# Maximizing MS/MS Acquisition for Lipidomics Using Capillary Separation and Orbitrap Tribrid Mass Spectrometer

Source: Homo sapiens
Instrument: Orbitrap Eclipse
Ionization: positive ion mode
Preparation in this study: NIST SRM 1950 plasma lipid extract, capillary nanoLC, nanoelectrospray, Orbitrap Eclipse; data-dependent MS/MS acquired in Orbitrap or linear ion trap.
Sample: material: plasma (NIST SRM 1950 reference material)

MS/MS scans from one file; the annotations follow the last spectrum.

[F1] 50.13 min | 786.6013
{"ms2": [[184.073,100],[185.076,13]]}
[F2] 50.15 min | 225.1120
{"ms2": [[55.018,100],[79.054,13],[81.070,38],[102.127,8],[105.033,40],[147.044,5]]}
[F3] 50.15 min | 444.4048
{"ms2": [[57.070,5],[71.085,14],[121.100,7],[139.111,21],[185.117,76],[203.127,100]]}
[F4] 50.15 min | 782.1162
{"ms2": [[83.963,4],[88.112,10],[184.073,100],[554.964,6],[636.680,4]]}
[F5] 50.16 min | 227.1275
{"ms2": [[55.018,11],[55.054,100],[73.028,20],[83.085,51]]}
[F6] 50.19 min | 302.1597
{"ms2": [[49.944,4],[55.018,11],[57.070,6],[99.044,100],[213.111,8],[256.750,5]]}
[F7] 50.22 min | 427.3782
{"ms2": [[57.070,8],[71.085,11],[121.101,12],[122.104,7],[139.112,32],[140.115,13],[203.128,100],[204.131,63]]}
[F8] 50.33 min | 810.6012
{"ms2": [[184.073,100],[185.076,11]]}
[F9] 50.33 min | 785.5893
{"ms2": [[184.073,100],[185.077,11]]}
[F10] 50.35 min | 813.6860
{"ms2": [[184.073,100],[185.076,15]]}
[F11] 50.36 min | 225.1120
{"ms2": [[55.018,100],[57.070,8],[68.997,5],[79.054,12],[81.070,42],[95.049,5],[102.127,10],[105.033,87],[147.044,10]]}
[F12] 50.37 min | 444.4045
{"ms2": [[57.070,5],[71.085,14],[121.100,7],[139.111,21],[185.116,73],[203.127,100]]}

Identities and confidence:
F1 (786.6013): phosphatidylcholine; PC 36:2; C44H84NO8P; [M+H]+.
Peak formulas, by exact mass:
- 184.073 = C5H15NO4P+
F2 (225.1120): The ion is C12H17O4+.
Peak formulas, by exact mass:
- 147.044 = C9H7O2+
- 105.033 = C7H5O+
- 81.070 = C6H9+
- 79.054 = C6H7+
- 55.018 = C3H3O+
F3 (444.4048): The ion is C26H54NO4+. Likely class: Fatty Acyls. Confidence 1.00.
Peak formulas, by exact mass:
- 203.127 = C10H19O4+
- 185.117 = C10H17O3+
- 139.111 = C9H15O+
- 121.100 = C9H13+
- 71.085 = C5H11+
- 57.070 = C4H9+
F4 (782.1162): No annotation.
F5 (227.1275): C12H19O4+; most likely C12H18O4 as [M+H]+. No structure assigned.
Peak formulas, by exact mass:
- 83.085 = C6H11+
- 73.028 = C3H5O2+
- 55.054 = C4H7+
- 55.018 = C3H3O+
Ranked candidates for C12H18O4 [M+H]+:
- 1,6-Bis(acryloyloxy)hexane, C=CC(=O)OCCCCCCOC(=O)C=C, p=0.49
- (3-methyl-5-prop-2-enoyloxypentyl) prop-2-enoate, C=CC(=O)OCCC(C)CCOC(=O)C=C, p=0.07
- 2-prop-2-enoyloxyhexyl prop-2-enoate, C=CC(=O)OCC(CCCC)OC(=O)C=C, p=0.04
- 5-prop-2-enoyloxyhexyl prop-2-enoate, C=CC(=O)OCCCCC(C)OC(=O)C=C, p=0.04
- other, p=0.36
F6 (302.1597): C14H24NO6+; most likely C14H20O6 as [M+NH4]+. No structure assigned.
Peak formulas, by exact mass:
- 213.111 = C11H17O4+
- 99.044 = C5H7O2+
- 57.070 = C4H9+
- 55.018 = C3H3O+
F7 (427.3782): C26H51O4+; most likely C26H50O4 as [M+H]+. No structure assigned. Likely class: Fatty Acyls.
Peak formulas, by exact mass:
- 203.128 = C10H19O4+
- 139.112 = C9H15O+
- 121.101 = C9H13+
- 71.085 = C5H11+
- 57.070 = C4H9+
Ranked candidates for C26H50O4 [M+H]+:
- bis (2ethylhexyl) sebacate, CCCCC(CC)COC(=O)CCCCCCCCC(=O)OCC(CC)CCCC, p=0.30
- Dioctyl sebacate, CCCCCCCCOC(=O)CCCCCCCCC(=O)OCCCCCCCC, p=0.18
- bis(6-methylheptyl) decanedioate, CC(C)CCCCCOC(=O)CCCCCCCCC(=O)OCCCCCC(C)C, p=0.05
- bis(2-ethylhexyl) 2-ethyloctanedioate, CCCCC(CC)COC(=O)CCCCCC(CC)C(=O)OCC(CC)CCCC, p=0.04
- other, p=0.43
F8 (810.6012): phosphatidylcholine; PC 38:4; C46H84NO8P; [M+H]+.
Peak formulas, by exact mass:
- 184.073 = C5H15NO4P+
F9 (785.5893): No confident match or formula.
F10 (813.6860): Lipid: SM 42:2;O2 (C47H93N2O6P, [M+H]+).
Peak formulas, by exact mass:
- 184.073 = C5H15NO4P+
F11 (225.1120): C12H17O4+; most likely C12H16O4 as [M+H]+. No structure assigned. Confidence 0.92.
Peak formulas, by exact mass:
- 147.044 = C9H7O2+
- 105.033 = C7H5O+
- 95.049 = C6H7O+
- 81.070 = C6H9+
- 79.054 = C6H7+
- 68.997 = C3HO2+
- 57.070 = C4H9+
- 55.018 = C3H3O+
Ranked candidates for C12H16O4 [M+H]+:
- (2-prop-2-enoyloxycyclohexyl) prop-2-enoate, C=CC(=O)OC1CCCCC1OC(=O)C=C, p=0.10
- (4-prop-2-enoyloxycyclohexyl) prop-2-enoate, C=CC(=O)OC1CCC(OC(=O)C=C)CC1, p=0.08
- (3-prop-2-enoyloxycyclohexyl) prop-2-enoate, C=CC(=O)OC1CCCC(OC(=O)C=C)C1, p=0.03
- other, p=0.79
F12 (444.4045): C26H54NO4+; most likely C26H50O4 as [M+NH4]+. No structure assigned. Likely class: Fatty Acyls.
Peak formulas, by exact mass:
- 203.127 = C10H19O4+
- 185.116 = C10H17O3+
- 139.111 = C9H15O+
- 121.100 = C9H13+
- 71.085 = C5H11+
- 57.070 = C4H9+
Ranked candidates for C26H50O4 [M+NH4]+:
- bis (2ethylhexyl) sebacate, CCCCC(CC)COC(=O)CCCCCCCCC(=O)OCC(CC)CCCC, p=0.22
- Dioctyl sebacate, CCCCCCCCOC(=O)CCCCCCCCC(=O)OCCCCCCCC, p=0.08
- other, p=0.70
